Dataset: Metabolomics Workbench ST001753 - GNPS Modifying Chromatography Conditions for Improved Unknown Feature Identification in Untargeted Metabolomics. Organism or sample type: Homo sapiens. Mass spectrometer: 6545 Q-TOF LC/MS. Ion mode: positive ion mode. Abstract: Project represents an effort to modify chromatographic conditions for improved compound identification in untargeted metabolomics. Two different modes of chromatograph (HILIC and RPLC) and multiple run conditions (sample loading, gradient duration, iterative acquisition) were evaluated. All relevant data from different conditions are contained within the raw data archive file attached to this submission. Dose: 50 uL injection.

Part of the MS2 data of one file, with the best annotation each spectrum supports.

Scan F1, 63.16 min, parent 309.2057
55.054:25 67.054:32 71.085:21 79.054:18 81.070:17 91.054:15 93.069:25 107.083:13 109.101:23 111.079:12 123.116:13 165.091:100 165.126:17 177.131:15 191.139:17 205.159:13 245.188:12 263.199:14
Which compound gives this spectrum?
Composition C18H29O4+; not identified further.

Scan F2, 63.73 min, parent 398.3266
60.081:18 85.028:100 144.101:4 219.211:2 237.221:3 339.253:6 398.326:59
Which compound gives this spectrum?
Composition C23H44NO4+; not identified further.

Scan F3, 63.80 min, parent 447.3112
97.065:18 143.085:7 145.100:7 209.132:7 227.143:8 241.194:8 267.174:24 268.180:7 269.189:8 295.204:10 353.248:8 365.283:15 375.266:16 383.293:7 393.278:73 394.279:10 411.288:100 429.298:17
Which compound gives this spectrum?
Composition C27H43O5+; not identified further.

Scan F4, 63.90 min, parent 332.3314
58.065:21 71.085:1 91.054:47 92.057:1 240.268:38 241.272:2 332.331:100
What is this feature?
Composition C23H42N+; not identified further.

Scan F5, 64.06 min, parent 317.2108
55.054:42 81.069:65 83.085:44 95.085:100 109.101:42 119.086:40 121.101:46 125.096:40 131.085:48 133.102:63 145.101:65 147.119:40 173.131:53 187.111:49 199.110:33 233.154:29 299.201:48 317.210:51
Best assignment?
Composition C20H29O3+; not identified further.
